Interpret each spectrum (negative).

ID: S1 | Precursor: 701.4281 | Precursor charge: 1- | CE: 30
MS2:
205.1600[7.0] C14H21O-
277.1812[28.8] C17H25O3-
347.2230[28.7] C21H31O4-
395.2442[6.9] C22H35O6-
437.2548[61.2] C24H37O7-
655.4224[100.0] C39H59O8- (CH2O2 lost)
$$$$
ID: The ion is C40H61O10-. Confidence 0.98. Elutes at 5.0 min.

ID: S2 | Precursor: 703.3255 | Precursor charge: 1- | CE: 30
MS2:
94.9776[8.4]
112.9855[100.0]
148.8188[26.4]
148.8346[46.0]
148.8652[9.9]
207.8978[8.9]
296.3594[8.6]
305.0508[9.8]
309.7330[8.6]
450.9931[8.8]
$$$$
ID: Unknown. Elutes at 4.0 min.

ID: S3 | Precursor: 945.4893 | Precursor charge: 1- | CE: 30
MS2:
85.0076[9.4]
88.8717[8.8]
152.9957[100.0]
198.7746[8.9]
279.2330[33.4] C18H31O2-
326.1997[10.1]
376.2123[8.5]
398.4225[8.2]
407.2232[8.3]
407.2531[9.7]
415.9876[10.1]
438.3194[9.4]
589.1965[9.9]
591.2111[63.5]
756.6115[9.1]
835.1066[10.8]
945.4874[25.1] precursor
$$$$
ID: [M+Na-2H]- of C45H82O15P2: DLCL 36:4, CCCCCC=CC=CCCCCCCCCC(=O)OCC(O)COP(=O)(O)OCC(O)COP(=O)(O)OCC(O)COC(=O)CCCCCCCCC=CC=CCCCCC, or an isomer much like it. Likely class: Glycerophospholipids. Another ion of the same compound would help confirm this. Confidence 0.92. Elutes at 8.0 min.

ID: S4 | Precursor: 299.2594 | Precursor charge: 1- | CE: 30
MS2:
94.9248[4.3]
253.2539[100.0] C17H33O- (CH2O2 lost)
299.2594[79.0] precursor
$$$$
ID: The ion is C18H35O3-. Likely class: Fatty Acyls. Confidence 1.00. Elutes at 6.9 min.

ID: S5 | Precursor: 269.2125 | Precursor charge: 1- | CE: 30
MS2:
126.9050[3.4]
223.2068[79.2] C15H27O- (CH2O2 lost)
225.2228[3.3] C15H29O- (CO2 lost)
251.2017[4.2] C16H27O2- (H2O lost)
269.2126[100.0] precursor
$$$$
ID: The ion is C16H29O3-. Confidence 1.00. Elutes at 3.9 min.

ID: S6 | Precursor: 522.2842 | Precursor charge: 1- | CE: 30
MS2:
78.9589[6.4] O3P-
95.0663[4.3]
102.0623[4.0]
112.9854[12.4]
120.0441[4.5]
133.9783[4.5]
152.9958[100.0] C3H6O5P-
156.1495[4.2]
171.0063[7.7] C3H8O6P-
181.9167[6.3]
389.2224[5.5]
407.7069[5.1]
435.2525[17.6] C21H40O7P- (C3H5NO2 lost)
450.6594[5.7]
$$$$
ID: The ion is C24H45NO9P-. Confidence 1.00. Elutes at 4.2 min.

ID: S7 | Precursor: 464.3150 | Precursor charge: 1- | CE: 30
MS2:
78.9590[12.3] O3P-
140.0118[25.3] C2H7NO4P-
152.9955[3.0] C3H6O5P-
196.0382[68.3] C5H11NO5P-
267.2697[29.6] C18H35O-
403.2621[10.9] C21H40O5P- (C2H7NO lost)
464.3158[100.0] precursor
$$$$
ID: The ion is C23H47NO6P-. Confidence 1.00. Elutes at 5.9 min.

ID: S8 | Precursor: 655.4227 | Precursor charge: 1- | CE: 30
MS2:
177.0768[6.0] C7H13O5-
205.1599[14.9] C14H21O-
219.0876[4.6] C9H15O6-
259.1706[8.4] C17H23O2-
277.1811[79.1] C17H25O3-
347.2230[68.9] C21H31O4-
395.2442[16.5] C22H35O6-
437.2548[100.0] C24H37O7-
449.2543[4.4] C25H37O7-
655.4222[78.2] precursor
$$$$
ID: The ion is C39H59O8-. Likely class: Benzene and substituted derivatives. Confidence 1.00. Elutes at 4.9 min.

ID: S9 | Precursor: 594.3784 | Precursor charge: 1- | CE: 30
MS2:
148.8112[7.3]
148.8189[14.2]
148.8268[17.3]
148.8363[20.1]
148.8442[13.2]
148.8527[8.1]
148.8604[7.5]
148.8676[4.9]
149.0224[5.1]
224.0685[5.9] C7H15NO5P-
309.2803[100.0] C20H37O2-
337.6725[4.4]
340.2839[4.8]
349.4226[5.0]
359.0039[4.7]
501.4660[5.3]
534.3599[24.3]
583.6080[5.5]
$$$$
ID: Fragments are those of a lysophosphatidylcholine. Mass fits LPC 20:1, C28H56NO7P, as [M+HCOO]-. Elutes at 5.5 min.

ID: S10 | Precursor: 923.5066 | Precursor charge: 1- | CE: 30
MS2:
78.9589[5.5] O3P-
152.9958[100.0] C3H6O5P-
171.0065[5.5] C3H8O6P-
279.2332[12.4] C18H31O2-
433.2363[19.7] C21H38O7P-
$$$$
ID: C45H82O15P2, [M-H]-: *OCC(O)COP(=O)(O)OCC(O)COP(=O)(O)OCC(O)CO* with * = 2 chains, 36:4 in total or an isomer (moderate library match). Elutes at 7.9 min.

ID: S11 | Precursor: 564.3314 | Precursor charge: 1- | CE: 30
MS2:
91.9609[5.1]
125.9747[5.7]
279.2331[100.0] C18H31O2-
453.3864[5.5]
457.6992[6.5]
504.3119[8.3] C25H47NO7P- (C2H4O2 lost)
515.3726[6.5]
531.2878[5.8]
$$$$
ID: Lipid: LPC 18:2 (C26H50NO7P, [M+HCOO]-). Elutes at 4.5 min.

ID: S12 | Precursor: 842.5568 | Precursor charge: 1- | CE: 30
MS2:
277.2178[6.3] C18H29O2-
279.2331[100.0] C18H31O2-
295.2281[51.1] C18H31O3-
782.5349[10.4] C43H77NO9P- (C2H4O2 lost)
$$$$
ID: Lipid PC 36:4;O (C44H80NO9P, [M+HCOO]-); chains and positions are not fixed. Confidence 0.96. Elutes at 7.9 min.

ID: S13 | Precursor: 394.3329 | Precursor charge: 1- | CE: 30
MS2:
130.0874[100.0] C6H12NO2-
350.3433[8.7] C23H44NO- (CO2 lost)
394.3329[36.0] precursor
$$$$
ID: C24H44NO3-; most likely C24H45NO3 as [M-H]-. No structure assigned. Confidence 0.98. Elutes at 6.9 min.

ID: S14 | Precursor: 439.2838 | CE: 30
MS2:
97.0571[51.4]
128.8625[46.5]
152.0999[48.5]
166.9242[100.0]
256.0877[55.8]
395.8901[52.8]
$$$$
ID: Not annotated. Elutes at 5.1 min.

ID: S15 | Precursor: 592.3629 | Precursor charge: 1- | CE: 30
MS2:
307.2645[100.0] C20H35O2-
532.3403[6.4] C27H51NO7P- (C2H4O2 lost)
$$$$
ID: lysophosphatidylcholine; LPC 20:2; C28H54NO7P; [M+HCOO]-. Elutes at 3.7 min.

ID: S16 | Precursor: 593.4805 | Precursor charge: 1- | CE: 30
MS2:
171.1023[7.8] C9H15O3-
219.9094[6.9]
255.2718[6.0]
268.8155[7.0]
277.2189[6.3] C18H29O2-
279.2335[48.4] C18H31O2-
281.2499[27.5] C18H33O2-
293.2124[6.6] C18H29O3-
295.2276[16.6] C18H31O3-
297.2434[21.2] C18H33O3-
311.2231[64.4] C18H31O4-
312.2270[14.7]
313.2393[100.0] C18H33O4-
315.2558[7.8] C18H35O4-
347.7419[6.3]
405.9307[7.3]
405.9588[7.9]
593.4794[27.5] precursor
$$$$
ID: The ion is C36H65O6-. Confidence 1.00. Elutes at 8.0 min.

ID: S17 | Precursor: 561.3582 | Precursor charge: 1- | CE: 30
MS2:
130.0332[8.9] C5H8NOS-
146.0823[14.4] C6H12NO3-
147.0594[4.4] C5H11N2OS-
217.1194[11.9] C9H17N2O4-
255.2332[12.5] C16H31O2-
259.1119[4.6]
277.1230[100.0]
314.2526[4.9] C18H36NOS-
$$$$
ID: The ion is C28H53N2O7S-. Confidence 0.91. Elutes at 6.4 min.

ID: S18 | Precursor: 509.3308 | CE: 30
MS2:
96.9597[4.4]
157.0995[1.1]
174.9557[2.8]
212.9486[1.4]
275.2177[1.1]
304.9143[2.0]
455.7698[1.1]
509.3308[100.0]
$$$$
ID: Unassigned. Elutes at 6.3 min.

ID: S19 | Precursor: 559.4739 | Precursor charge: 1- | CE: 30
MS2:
279.2331[100.0] C18H31O2-
$$$$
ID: The ion is C36H63O4-. Confidence 0.92. Elutes at 5.9 min.

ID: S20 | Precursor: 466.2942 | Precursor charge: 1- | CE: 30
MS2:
148.8209[6.7]
148.8328[17.4]
148.8447[6.8]
196.0380[11.5] C5H11NO5P-
269.2489[100.0] C17H33O2-
$$$$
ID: Fragments are those of a lysophosphatidylethanolamine. Mass fits LPE 17:0, C22H46NO7P, as [M-H]-. Elutes at 4.2 min.

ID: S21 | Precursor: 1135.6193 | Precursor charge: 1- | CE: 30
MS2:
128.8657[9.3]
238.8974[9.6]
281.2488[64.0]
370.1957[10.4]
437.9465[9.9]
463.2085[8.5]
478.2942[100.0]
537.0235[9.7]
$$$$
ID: Not annotated. Elutes at 3.7 min.

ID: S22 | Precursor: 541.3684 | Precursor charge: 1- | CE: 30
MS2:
128.0714[13.9] C6H10NO2-
130.0331[13.8] C5H8NOS-
146.0819[29.1] C6H12NO3-
199.1095[9.9] C9H15N2O3-
217.1191[30.7] C9H17N2O4-
232.2270[9.7]
272.0370[10.4]
277.1232[100.0]
281.2490[85.3] C18H33O2-
307.8238[9.7]
316.7969[9.1]
386.9610[11.0]
388.1257[9.3]
$$$$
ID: C29H53N2O5S-; most likely C29H54N2O5S as [M-H]-. No structure assigned. Confidence 0.93. Elutes at 6.6 min.

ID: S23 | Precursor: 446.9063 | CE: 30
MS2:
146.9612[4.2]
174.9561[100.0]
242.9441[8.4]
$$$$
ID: Not annotated. Elutes at 7.3 min.

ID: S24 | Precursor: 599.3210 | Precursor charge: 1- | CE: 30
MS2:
124.8354[11.2]
152.9957[54.1] C3H6O5P-
174.9563[16.5]
241.0124[36.5] C6H10O8P-
242.9452[11.3]
282.2530[13.5]
283.2645[78.9] C18H35O2-
286.2852[10.8]
307.7785[11.2]
315.0491[25.9] C9H16O10P-
336.9706[11.3]
485.2069[10.7]
509.7220[12.5]
574.7629[12.5]
599.3214[100.0] precursor
$$$$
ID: Level 3: LPI 18:0 | C27H53O12P | [M-H]-. The spectrum gives chain length, not branching or attachment site. Elutes at 3.8 min.

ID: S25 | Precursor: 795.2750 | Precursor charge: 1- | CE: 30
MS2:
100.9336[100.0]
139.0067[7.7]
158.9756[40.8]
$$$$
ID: No confident match or formula. Elutes at 4.9 min.

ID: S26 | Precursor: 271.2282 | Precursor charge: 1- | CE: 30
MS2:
225.2225[100.0] C15H29O- (CH2O2 lost)
271.2281[48.3] precursor
$$$$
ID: The ion is C16H31O3-. Confidence 1.00. Elutes at 5.0 min.

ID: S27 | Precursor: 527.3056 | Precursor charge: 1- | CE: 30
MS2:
79.9573[1.8]
311.2958[42.9] C20H39O2-
527.3052[100.0] precursor
$$$$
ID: C28H47O7S-; most likely C28H48O7S as [M-H]-. No structure assigned. Confidence 0.91. Elutes at 7.9 min.

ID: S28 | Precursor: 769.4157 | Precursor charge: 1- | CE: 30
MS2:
112.9855[100.0] C2F3O2-
299.1628[5.3]
417.2278[4.2]
655.4227[9.0]
677.4037[30.7]
$$$$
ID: The ion is C41H60F3O10-. Likely class: Benzene and substituted derivatives. Another ion of the same compound would help confirm this. Confidence 0.97. Elutes at 4.9 min.

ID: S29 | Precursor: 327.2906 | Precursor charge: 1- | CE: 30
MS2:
281.2492[16.3] C18H33O2- (C2H6O lost)
281.2852[100.0] C19H37O- (CH2O2 lost)
327.2906[99.3] precursor
$$$$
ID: The ion is C20H39O3-. Confidence 1.00. Elutes at 8.4 min.

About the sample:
Species: Helicoverpa armigera
MS platform: Thermo Fusion Tribrid Orbitrap
Sample metadata: method: negative mode; medium: artificial diet; time: mid response (12-24 h); treatment: artificial diet with rCanPI-7 protease inhibitor; material: whole larvae; chromatography: Reversed phase; ACQUITY UPLC HSS T3 (100 x 2.1mm,1.8um)
Data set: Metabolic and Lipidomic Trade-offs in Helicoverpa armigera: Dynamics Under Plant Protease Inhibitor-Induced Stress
